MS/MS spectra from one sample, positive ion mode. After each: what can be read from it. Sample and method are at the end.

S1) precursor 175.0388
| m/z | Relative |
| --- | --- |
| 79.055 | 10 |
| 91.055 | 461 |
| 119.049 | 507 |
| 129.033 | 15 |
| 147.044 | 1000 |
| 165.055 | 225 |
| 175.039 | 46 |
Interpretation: The ion is C10H7O3+. Confidence 1.00. RT 3.7 min.
Fragment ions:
  91.055 = C7H7+ (loss of C3O3)
  119.049 = C8H7O+ (loss of C2O2)
  147.044 = C9H7O2+ (loss of CO)
  175.039 = C10H7O3+ precursor

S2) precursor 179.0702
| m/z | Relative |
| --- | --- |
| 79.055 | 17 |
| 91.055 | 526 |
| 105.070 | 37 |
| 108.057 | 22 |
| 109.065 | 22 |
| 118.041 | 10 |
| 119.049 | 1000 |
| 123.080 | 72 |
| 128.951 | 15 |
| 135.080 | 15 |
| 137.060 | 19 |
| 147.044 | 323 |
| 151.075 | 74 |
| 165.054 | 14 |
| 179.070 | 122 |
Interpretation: The ion is C10H11O3+. Confidence 1.00. RT 3.7 min.
Fragment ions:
  91.055 = C7H7+ (loss of C3H4O3)
  119.049 = C8H7O+ (loss of C2H4O2)
  123.080 = C8H11O+ (loss of C2O2)
  147.044 = C9H7O2+ (loss of CH4O)
  151.075 = C9H11O2+ (loss of CO)
  179.070 = C10H11O3+ precursor

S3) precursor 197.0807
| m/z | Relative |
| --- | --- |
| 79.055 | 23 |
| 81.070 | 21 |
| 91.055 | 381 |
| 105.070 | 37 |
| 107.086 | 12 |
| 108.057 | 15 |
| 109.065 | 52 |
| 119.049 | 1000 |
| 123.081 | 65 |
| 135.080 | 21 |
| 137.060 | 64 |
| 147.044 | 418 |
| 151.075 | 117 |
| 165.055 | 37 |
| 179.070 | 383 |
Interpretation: C10H13O4+; most likely C10H12O4 as [M+H]+. No structure assigned. Confidence 0.79. RT 3.7 min.
Fragment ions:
  91.055 = C7H7+
  109.065 = C7H9O+ (loss of C3H4O3)
  119.049 = C8H7O+ (loss of C2H6O3)
  123.081 = C8H11O+ (loss of C2H2O3)
  137.060 = C8H9O2+ (loss of C2H4O2)
  147.044 = C9H7O2+ (loss of CH6O2)
  151.075 = C9H11O2+ (loss of CH2O2)
  179.070 = C10H11O3+ (loss of H2O)

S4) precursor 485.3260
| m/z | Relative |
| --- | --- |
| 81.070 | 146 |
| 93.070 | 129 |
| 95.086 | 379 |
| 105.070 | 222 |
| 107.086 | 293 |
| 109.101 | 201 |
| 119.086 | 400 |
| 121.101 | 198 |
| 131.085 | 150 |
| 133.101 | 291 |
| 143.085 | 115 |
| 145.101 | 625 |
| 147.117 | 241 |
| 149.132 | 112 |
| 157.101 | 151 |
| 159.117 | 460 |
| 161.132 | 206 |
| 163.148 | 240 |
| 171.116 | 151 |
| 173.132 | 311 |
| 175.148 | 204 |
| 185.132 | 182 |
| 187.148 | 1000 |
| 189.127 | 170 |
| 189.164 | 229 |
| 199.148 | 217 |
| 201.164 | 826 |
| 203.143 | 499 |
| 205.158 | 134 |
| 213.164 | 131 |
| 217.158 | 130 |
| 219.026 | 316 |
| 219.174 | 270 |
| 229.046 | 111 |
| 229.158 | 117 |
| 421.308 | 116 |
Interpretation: Level 3: related to the [M+H]+ ion of ilexgeninA, CC1CCC2(C(=O)O)CCC3(C)C(=CCC4C5(C)CCC(O)C(C)(C(=O)O)C5CCC43C)C2C1(C)O, with -H2O (-18.0106 Da). Ion formula C30H45O5+. Treat the relationship as a lead only. RT 3.7 min.
Fragment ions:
  81.070 = C6H9+
  93.070 = C7H9+
  95.086 = C7H11+
  105.070 = C8H9+
  107.086 = C8H11+
  109.101 = C8H13+
  119.086 = C9H11+
  121.101 = C9H13+
  131.085 = C10H11+
  133.101 = C10H13+
  145.101 = C11H13+
  147.117 = C11H15+
  149.132 = C11H17+
  157.101 = C12H13+
  159.117 = C12H15+
  161.132 = C12H17+
  163.148 = C12H19+
  171.116 = C13H15+
  173.132 = C13H17+
  175.148 = C13H19+
  185.132 = C14H17+
  187.148 = C14H19+
  189.164 = C14H21+
  199.148 = C15H19+
  201.164 = C15H21+
  203.143 = C14H19O+
  213.164 = C16H21+
  219.174 = C15H23O+

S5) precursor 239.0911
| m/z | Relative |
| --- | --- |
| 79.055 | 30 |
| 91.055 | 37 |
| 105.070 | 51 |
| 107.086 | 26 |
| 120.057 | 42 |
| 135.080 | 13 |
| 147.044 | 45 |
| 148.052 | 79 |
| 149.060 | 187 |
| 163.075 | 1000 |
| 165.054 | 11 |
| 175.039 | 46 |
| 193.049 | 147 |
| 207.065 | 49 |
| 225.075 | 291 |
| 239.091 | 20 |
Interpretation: The ion is C12H15O5+. Confidence 0.99. RT 3.7 min.
Fragment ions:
  105.070 = C8H9+
  147.044 = C9H7O2+ (loss of C3H8O3)
  149.060 = C9H9O2+ (loss of C3H6O3)
  163.075 = C10H11O2+ (loss of C2H4O3)
  175.039 = C10H7O3+ (loss of C2H8O2)
  193.049 = C10H9O4+ (loss of C2H6O)
  207.065 = C11H11O4+ (loss of CH4O)
  225.075 = C11H13O5+ (loss of CH2)
  239.091 = C12H15O5+ precursor

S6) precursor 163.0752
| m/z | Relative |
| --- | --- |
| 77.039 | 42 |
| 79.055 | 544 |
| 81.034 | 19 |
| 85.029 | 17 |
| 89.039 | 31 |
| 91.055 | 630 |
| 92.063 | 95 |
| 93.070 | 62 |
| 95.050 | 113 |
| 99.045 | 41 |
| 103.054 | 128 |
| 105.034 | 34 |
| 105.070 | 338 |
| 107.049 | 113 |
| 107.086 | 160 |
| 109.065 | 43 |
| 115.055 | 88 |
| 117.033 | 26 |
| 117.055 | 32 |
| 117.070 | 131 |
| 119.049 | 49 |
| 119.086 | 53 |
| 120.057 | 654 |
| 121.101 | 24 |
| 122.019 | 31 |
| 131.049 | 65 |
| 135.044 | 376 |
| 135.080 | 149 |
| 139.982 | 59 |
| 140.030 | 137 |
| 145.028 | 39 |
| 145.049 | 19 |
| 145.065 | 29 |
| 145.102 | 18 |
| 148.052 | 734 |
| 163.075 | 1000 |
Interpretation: The ion is C10H11O2+. Confidence 1.00. RT 3.7 min.
Fragment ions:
  77.039 = C6H5+ (loss of C4H6O2)
  79.055 = C6H7+ (loss of C4H4O2)
  89.039 = C7H5+ (loss of C3H6O2)
  91.055 = C7H7+ (loss of C3H4O2)
  92.063 = C7H8+•
  93.070 = C7H9+ (loss of C3H2O2)
  95.050 = C6H7O+ (loss of C4H4O)
  99.045 = C5H7O2+ (loss of C5H4)
  103.054 = C8H7+ (loss of C2H4O2)
  105.034 = C7H5O+ (loss of C3H6O)
  105.070 = C8H9+ (loss of C2H2O2)
  107.049 = C7H7O+ (loss of C3H4O)
  107.086 = C8H11+ (loss of C2O2)
  109.065 = C7H9O+ (loss of C3H2O)
  115.055 = C9H7+ (loss of CH4O2)
  117.070 = C9H9+ (loss of CH2O2)
  119.049 = C8H7O+ (loss of C2H4O)
  119.086 = C9H11+ (loss of CO2)
  120.057 = C8H8O+•
  131.049 = C9H7O+ (loss of CH4O)
  135.044 = C8H7O2+ (loss of C2H4)
  135.080 = C9H11O+ (loss of CO)
  148.052 = C9H8O2+•
  163.075 = C10H11O2+ precursor

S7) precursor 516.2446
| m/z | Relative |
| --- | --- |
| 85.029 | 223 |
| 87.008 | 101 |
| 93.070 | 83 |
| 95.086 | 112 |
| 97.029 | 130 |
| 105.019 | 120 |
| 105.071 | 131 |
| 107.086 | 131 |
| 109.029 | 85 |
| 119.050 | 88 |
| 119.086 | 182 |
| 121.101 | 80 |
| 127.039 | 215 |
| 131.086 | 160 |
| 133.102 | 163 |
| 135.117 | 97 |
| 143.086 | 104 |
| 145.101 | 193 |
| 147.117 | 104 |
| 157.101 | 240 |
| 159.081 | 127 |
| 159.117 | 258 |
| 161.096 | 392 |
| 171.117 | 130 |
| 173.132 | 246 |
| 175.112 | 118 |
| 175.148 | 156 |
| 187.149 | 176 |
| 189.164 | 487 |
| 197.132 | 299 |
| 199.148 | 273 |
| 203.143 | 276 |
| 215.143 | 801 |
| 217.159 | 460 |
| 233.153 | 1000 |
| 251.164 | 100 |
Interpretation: C24H38NO11+; most likely C24H34O11 as [M+NH4]+. No structure assigned. Confidence 0.97. RT 3.8 min.
Fragment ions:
  85.029 = C4H5O2+
  87.008 = C3H3O3+
  93.070 = C7H9+
  95.086 = C7H11+
  97.029 = C5H5O2+
  105.019 = C3H5O4+
  105.071 = C8H9+
  107.086 = C8H11+
  109.029 = C6H5O2+
  119.050 = C8H7O+
  119.086 = C9H11+
  121.101 = C9H13+
  127.039 = C6H7O3+
  131.086 = C10H11+
  133.102 = C10H13+
  135.117 = C10H15+
  143.086 = C11H11+
  145.101 = C11H13+
  147.117 = C11H15+
  157.101 = C12H13+
  159.081 = C11H11O+
  159.117 = C12H15+
  161.096 = C11H13O+
  171.117 = C13H15+
  173.132 = C13H17+
  175.112 = C12H15O+
  175.148 = C13H19+
  187.149 = C14H19+
  189.164 = C14H21+
  197.132 = C15H17+
  199.148 = C15H19+
  203.143 = C14H19O+
  215.143 = C15H19O+
  217.159 = C15H21O+
  233.153 = C15H21O2+
  251.164 = C15H23O3+

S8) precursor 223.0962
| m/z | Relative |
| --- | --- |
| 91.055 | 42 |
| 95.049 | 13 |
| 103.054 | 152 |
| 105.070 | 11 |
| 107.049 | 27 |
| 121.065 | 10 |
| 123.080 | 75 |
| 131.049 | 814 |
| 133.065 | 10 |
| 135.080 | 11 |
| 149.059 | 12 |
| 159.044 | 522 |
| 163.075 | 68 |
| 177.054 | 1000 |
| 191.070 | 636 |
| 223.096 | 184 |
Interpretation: C12H15O4+; most likely C12H14O4 as [M+H]+. No structure assigned. Confidence 0.91. RT 3.8 min.
Ranked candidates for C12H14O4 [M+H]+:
  dimethyl 2-benzylpropanedioate, COC(=O)C(Cc1ccccc1)C(=O)OC: 0.06
  dimethyl 3,3a,6,6a-tetrahydropentalene-1,4-dicarboxylate, COC(=O)C1=CCC2C(C(=O)OC)=CCC12: 0.04
  other: 0.90
Fragment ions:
  91.055 = C7H7+
  103.054 = C8H7+
  123.080 = C8H11O+
  131.049 = C9H7O+ (loss of C3H8O3)
  159.044 = C10H7O2+ (loss of C2H8O2)
  163.075 = C10H11O2+ (loss of C2H4O2)
  177.054 = C10H9O3+ (loss of C2H6O)
  191.070 = C11H11O3+ (loss of CH4O)
  223.096 = C12H15O4+ precursor

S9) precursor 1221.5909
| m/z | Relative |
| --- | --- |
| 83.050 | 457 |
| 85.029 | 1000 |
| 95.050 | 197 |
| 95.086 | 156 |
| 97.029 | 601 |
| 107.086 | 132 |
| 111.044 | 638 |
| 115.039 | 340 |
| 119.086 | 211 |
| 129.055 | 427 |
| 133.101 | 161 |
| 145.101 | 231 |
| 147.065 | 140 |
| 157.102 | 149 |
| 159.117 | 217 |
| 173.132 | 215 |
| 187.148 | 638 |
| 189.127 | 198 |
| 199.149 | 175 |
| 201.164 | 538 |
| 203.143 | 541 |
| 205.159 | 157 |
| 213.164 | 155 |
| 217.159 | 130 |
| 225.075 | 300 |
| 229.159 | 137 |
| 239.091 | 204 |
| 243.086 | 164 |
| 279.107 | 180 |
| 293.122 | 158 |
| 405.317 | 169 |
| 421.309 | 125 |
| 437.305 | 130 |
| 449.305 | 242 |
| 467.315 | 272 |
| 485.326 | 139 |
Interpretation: The ion is C58H93O27+. Confidence 0.99. RT 3.8 min.
Fragment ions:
  83.050 = C5H7O+
  85.029 = C4H5O2+
  95.050 = C6H7O+
  95.086 = C7H11+
  97.029 = C5H5O2+
  107.086 = C8H11+
  111.044 = C6H7O2+
  115.039 = C5H7O3+
  119.086 = C9H11+
  129.055 = C6H9O3+
  133.101 = C10H13+
  145.101 = C11H13+
  147.065 = C6H11O4+
  157.102 = C12H13+
  159.117 = C12H15+
  173.132 = C13H17+
  187.148 = C14H19+
  189.127 = C13H17O+
  199.149 = C15H19+
  201.164 = C15H21+
  203.143 = C14H19O+
  205.159 = C14H21O+
  213.164 = C16H21+
  217.159 = C15H21O+
  229.159 = C16H21O+
  239.091 = C12H15O5+
  243.086 = C11H15O6+
  437.305 = C29H41O3+
  449.305 = C30H41O3+
  467.315 = C30H43O4+
  485.326 = C30H45O5+

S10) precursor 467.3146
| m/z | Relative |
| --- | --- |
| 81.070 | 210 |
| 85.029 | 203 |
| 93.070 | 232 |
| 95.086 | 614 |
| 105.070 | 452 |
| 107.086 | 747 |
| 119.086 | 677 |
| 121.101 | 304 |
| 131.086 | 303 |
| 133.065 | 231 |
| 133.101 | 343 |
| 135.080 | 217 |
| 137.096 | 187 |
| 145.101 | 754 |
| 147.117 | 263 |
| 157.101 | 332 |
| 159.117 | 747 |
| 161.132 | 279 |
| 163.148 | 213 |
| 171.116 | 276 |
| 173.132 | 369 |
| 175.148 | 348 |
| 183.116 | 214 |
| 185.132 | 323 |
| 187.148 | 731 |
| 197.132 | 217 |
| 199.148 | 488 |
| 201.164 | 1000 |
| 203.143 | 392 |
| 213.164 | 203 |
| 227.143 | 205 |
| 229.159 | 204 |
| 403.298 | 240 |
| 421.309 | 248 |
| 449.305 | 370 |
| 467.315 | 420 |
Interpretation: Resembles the [M+H-H2O]+ spectrum of Asiatic Acid (CC1CCC2(C(=O)O)CCC3(C)C(=CCC4C5(C)CC(O)C(O)C(C)(CO)C5CCC43C)C2C1C, m/z 471.3469); the precursor differs by -H4. That gives C30H43O4+. The link is tentative. Co-elutes with S9, which gives this ion as a fragment: possibly formed in the source. RT 3.8 min.
Fragment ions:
  81.070 = C6H9+
  93.070 = C7H9+
  95.086 = C7H11+
  105.070 = C8H9+
  107.086 = C8H11+
  119.086 = C9H11+
  121.101 = C9H13+
  131.086 = C10H11+
  133.101 = C10H13+
  145.101 = C11H13+
  147.117 = C11H15+
  157.101 = C12H13+
  159.117 = C12H15+
  161.132 = C12H17+
  163.148 = C12H19+
  171.116 = C13H15+
  173.132 = C13H17+
  175.148 = C13H19+
  183.116 = C14H15+
  185.132 = C14H17+
  187.148 = C14H19+
  197.132 = C15H17+
  199.148 = C15H19+
  201.164 = C15H21+
  213.164 = C16H21+
  449.305 = C30H41O3+ (loss of H2O)
  467.315 = C30H43O4+ precursor

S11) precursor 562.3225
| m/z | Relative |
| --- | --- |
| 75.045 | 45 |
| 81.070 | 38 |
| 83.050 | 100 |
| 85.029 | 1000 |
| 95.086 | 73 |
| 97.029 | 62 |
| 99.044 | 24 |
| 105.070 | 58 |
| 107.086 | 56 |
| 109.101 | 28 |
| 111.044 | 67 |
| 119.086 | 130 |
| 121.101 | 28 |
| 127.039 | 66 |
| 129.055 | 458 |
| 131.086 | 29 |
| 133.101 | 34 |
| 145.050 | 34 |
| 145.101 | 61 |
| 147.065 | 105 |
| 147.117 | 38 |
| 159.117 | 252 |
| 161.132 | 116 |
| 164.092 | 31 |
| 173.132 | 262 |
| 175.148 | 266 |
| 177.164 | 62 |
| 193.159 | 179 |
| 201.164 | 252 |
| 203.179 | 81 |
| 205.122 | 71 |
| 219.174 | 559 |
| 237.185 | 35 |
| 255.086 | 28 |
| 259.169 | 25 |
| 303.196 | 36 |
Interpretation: C27H48NO11+; most likely C27H44O11 as [M+NH4]+. No structure assigned. Confidence 0.99. RT 3.8 min.
Fragment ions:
  75.045 = C3H7O2+
  83.050 = C5H7O+
  85.029 = C4H5O2+
  95.086 = C7H11+
  97.029 = C5H5O2+
  105.070 = C8H9+
  107.086 = C8H11+
  111.044 = C6H7O2+
  119.086 = C9H11+
  127.039 = C6H7O3+
  129.055 = C6H9O3+
  145.101 = C11H13+
  147.065 = C6H11O4+
  159.117 = C12H15+
  161.132 = C12H17+
  173.132 = C13H17+
  175.148 = C13H19+
  177.164 = C13H21+
  193.159 = C13H21O+
  201.164 = C15H21+
  203.179 = C15H23+
  205.122 = C13H17O2+
  219.174 = C15H23O+

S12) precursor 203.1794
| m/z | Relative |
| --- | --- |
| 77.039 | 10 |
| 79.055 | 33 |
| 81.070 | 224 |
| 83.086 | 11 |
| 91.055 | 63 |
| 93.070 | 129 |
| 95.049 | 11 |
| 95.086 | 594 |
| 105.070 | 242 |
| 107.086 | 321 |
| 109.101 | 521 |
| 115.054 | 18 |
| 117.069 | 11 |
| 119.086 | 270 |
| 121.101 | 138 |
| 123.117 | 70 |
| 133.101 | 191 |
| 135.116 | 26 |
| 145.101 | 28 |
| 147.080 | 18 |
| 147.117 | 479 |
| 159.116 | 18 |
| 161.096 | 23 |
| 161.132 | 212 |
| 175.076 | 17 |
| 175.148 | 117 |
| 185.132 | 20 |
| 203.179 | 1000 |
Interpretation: The ion is C15H23+. Confidence 1.00. RT 3.8 min.
Fragment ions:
  79.055 = C6H7+
  81.070 = C6H9+
  91.055 = C7H7+
  93.070 = C7H9+
  95.086 = C7H11+
  105.070 = C8H9+ (loss of C7H14)
  107.086 = C8H11+ (loss of C7H12)
  109.101 = C8H13+ (loss of C7H10)
  119.086 = C9H11+ (loss of C6H12)
  121.101 = C9H13+ (loss of C6H10)
  123.117 = C9H15+ (loss of C6H8)
  133.101 = C10H13+ (loss of C5H10)
  135.116 = C10H15+ (loss of C5H8)
  145.101 = C11H13+ (loss of C4H10)
  147.117 = C11H15+ (loss of C4H8)
  161.132 = C12H17+ (loss of C3H6)
  175.148 = C13H19+ (loss of C2H4)
  203.179 = C15H23+ precursor

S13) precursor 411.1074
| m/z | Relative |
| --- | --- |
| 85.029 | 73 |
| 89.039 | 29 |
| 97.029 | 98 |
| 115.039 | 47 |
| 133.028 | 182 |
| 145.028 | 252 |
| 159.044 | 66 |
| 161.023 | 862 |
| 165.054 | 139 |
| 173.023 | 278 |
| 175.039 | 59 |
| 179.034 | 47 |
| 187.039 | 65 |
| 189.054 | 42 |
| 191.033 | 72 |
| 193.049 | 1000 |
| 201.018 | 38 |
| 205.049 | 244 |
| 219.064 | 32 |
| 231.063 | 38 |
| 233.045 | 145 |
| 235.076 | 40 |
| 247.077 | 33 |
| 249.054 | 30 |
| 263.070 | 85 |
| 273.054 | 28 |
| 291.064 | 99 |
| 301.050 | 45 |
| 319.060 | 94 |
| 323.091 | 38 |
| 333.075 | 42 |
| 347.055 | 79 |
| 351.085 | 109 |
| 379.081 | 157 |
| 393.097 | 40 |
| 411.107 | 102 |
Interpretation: The ion is C22H19O8+. Confidence 0.97. RT 3.9 min.
Fragment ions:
  85.029 = C4H5O2+
  97.029 = C5H5O2+
  115.039 = C5H7O3+
  133.028 = C8H5O2+
  145.028 = C9H5O2+
  159.044 = C10H7O2+
  161.023 = C9H5O3+
  165.054 = C9H9O3+
  175.039 = C10H7O3+
  179.034 = C9H7O4+
  187.039 = C11H7O3+
  189.054 = C11H9O3+
  193.049 = C10H9O4+
  205.049 = C11H9O4+
  233.045 = C12H9O5+
  235.076 = C16H11O2+
  319.060 = C19H11O5+ (loss of C3H8O3)
  347.055 = C20H11O6+ (loss of C2H8O2)
  379.081 = C21H15O7+ (loss of CH4O)
  411.107 = C22H19O8+ precursor

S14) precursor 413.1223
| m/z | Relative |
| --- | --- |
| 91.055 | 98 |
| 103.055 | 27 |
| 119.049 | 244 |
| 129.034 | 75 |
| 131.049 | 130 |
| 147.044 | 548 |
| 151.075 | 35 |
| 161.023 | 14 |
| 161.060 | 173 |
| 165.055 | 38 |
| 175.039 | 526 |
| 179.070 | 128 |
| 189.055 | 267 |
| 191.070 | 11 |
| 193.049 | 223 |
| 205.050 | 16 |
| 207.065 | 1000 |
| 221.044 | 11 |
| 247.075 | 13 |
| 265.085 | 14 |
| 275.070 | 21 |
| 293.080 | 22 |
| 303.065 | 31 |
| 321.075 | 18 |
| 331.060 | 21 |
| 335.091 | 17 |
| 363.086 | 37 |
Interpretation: The ion is C22H21O8+. Confidence 0.98. RT 3.9 min.
Fragment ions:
  91.055 = C7H7+
  119.049 = C8H7O+
  129.034 = C9H5O+
  131.049 = C9H7O+
  147.044 = C9H7O2+
  161.060 = C10H9O2+
  175.039 = C10H7O3+
  179.070 = C10H11O3+
  189.055 = C11H9O3+
  193.049 = C10H9O4+
  207.065 = C11H11O4+

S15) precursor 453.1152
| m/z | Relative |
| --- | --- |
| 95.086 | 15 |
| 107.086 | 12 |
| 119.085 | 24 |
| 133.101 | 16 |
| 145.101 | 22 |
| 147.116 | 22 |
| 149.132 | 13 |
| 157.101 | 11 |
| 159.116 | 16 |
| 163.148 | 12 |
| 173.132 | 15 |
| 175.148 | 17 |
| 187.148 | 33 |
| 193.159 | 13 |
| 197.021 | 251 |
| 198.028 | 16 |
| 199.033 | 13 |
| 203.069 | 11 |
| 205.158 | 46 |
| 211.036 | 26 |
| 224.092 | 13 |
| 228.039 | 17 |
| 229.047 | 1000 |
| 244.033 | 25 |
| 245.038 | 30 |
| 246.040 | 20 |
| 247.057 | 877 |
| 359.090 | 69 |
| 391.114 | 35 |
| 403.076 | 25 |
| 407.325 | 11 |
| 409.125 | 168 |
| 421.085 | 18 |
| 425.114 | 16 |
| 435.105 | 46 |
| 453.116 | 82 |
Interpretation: C22H22NaO9+; most likely C22H22O9 as [M+Na]+. No structure assigned. Confidence 0.97. RT 3.9 min.
Fragment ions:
  197.021 = C10H6NaO3+
  229.047 = C11H10NaO4+
  247.057 = C11H12NaO5+
  359.090 = C20H16NaO5+ (loss of C2H6O4)
  409.125 = C21H22NaO7+ (loss of CO2)
  435.105 = C22H20NaO8+ (loss of H2O)
  453.116 = C22H22NaO9+ precursor

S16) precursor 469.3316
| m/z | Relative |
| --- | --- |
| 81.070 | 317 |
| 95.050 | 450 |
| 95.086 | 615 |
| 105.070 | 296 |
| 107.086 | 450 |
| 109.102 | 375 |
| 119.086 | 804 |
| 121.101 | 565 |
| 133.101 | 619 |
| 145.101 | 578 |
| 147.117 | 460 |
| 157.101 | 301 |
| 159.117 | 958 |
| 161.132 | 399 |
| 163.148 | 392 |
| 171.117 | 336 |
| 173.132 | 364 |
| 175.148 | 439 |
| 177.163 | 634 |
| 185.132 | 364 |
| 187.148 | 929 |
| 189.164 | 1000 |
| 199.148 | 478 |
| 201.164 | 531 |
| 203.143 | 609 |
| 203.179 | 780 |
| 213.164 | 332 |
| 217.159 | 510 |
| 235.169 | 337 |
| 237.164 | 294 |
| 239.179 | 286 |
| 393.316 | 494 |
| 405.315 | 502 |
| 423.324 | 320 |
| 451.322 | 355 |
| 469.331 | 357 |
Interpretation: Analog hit: Asiatic Acid | CC1CCC2(C(=O)O)CCC3(C)C(=CCC4C5(C)CC(O)C(O)C(C)(CO)C5CCC43C)C2C1C | [M+H-H2O]+ | delta -2.0157 | -H2. Ion formula C30H45O4+. Treat the relationship as a lead only. RT 3.9 min.
Fragment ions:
  81.070 = C6H9+
  95.086 = C7H11+
  105.070 = C8H9+
  107.086 = C8H11+
  109.102 = C8H13+
  119.086 = C9H11+
  121.101 = C9H13+
  133.101 = C10H13+
  145.101 = C11H13+
  147.117 = C11H15+
  157.101 = C12H13+
  159.117 = C12H15+
  161.132 = C12H17+
  163.148 = C12H19+
  171.117 = C13H15+
  173.132 = C13H17+
  175.148 = C13H19+
  177.163 = C13H21+
  185.132 = C14H17+
  187.148 = C14H19+
  189.164 = C14H21+
  199.148 = C15H19+
  201.164 = C15H21+
  203.143 = C14H19O+
  203.179 = C15H23+
  213.164 = C16H21+
  217.159 = C15H21O+
  405.315 = C29H41O+ (loss of CH2O2 + H2O)
  451.322 = C30H43O3+ (loss of H2O)
  469.331 = C30H45O4+ precursor

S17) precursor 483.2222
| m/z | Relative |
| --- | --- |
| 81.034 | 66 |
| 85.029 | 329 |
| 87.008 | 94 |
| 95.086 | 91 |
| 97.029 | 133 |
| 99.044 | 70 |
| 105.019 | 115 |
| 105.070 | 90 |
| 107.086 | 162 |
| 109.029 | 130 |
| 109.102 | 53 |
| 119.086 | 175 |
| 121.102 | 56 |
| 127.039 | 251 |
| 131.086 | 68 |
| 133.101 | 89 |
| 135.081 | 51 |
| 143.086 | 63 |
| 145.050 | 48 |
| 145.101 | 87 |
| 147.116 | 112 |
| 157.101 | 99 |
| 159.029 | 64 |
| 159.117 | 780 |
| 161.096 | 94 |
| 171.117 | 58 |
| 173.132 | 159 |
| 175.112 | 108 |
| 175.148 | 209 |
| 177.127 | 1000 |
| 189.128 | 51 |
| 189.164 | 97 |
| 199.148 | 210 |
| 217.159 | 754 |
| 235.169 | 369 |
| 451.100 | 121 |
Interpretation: The ion is C24H35O10+. Confidence 0.92. RT 3.9 min.
Fragment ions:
  81.034 = C5H5O+
  85.029 = C4H5O2+
  87.008 = C3H3O3+
  95.086 = C7H11+
  97.029 = C5H5O2+
  99.044 = C5H7O2+
  105.019 = C3H5O4+
  105.070 = C8H9+
  107.086 = C8H11+
  109.029 = C6H5O2+
  109.102 = C8H13+
  119.086 = C9H11+
  121.102 = C9H13+
  127.039 = C6H7O3+
  131.086 = C10H11+
  133.101 = C10H13+
  135.081 = C9H11O+
  143.086 = C11H11+
  145.050 = C6H9O4+
  145.101 = C11H13+
  147.116 = C11H15+
  157.101 = C12H13+
  159.029 = C6H7O5+
  159.117 = C12H15+
  161.096 = C11H13O+
  171.117 = C13H15+
  173.132 = C13H17+
  175.112 = C12H15O+
  175.148 = C13H19+
  177.127 = C12H17O+
  189.128 = C13H17O+
  189.164 = C14H21+
  199.148 = C15H19+
  217.159 = C15H21O+
  235.169 = C15H23O2+

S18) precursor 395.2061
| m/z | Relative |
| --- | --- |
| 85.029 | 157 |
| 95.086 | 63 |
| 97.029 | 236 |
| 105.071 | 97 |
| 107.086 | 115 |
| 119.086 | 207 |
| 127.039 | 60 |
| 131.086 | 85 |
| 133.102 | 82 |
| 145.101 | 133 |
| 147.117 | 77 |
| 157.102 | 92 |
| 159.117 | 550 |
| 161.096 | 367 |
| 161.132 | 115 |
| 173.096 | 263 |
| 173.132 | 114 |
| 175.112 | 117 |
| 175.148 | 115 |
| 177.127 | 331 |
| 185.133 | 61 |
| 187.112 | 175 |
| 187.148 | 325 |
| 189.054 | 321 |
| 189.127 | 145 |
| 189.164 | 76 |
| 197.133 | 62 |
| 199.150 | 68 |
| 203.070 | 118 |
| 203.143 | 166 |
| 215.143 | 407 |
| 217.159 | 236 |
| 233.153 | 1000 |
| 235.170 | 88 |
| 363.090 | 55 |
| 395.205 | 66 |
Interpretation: The ion is C21H31O7+. Confidence 0.98. RT 4.0 min.
Fragment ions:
  85.029 = C4H5O2+
  95.086 = C7H11+
  97.029 = C5H5O2+
  105.071 = C8H9+
  107.086 = C8H11+
  119.086 = C9H11+
  127.039 = C6H7O3+
  131.086 = C10H11+
  133.102 = C10H13+
  145.101 = C11H13+
  147.117 = C11H15+
  157.102 = C12H13+
  159.117 = C12H15+
  161.096 = C11H13O+
  161.132 = C12H17+
  173.096 = C12H13O+
  173.132 = C13H17+
  175.112 = C12H15O+
  175.148 = C13H19+
  177.127 = C12H17O+
  185.133 = C14H17+
  187.112 = C13H15O+
  187.148 = C14H19+
  189.054 = C11H9O3+
  189.127 = C13H17O+
  189.164 = C14H21+
  197.133 = C15H17+
  203.143 = C14H19O+
  215.143 = C15H19O+
  217.159 = C15H21O+
  233.153 = C15H21O2+
  235.170 = C15H23O2+
  395.205 = C21H31O7+ precursor

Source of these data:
Organism: Stachytarpheta cayennensis
MS platform: Q Exactive
This injection: extract: methanol-water (4:1); material: plant; latitude and longitude as deposited: 21.62 N, 158.01 W; method: C18 reverse phase, positive mode, Q Exactive
Title: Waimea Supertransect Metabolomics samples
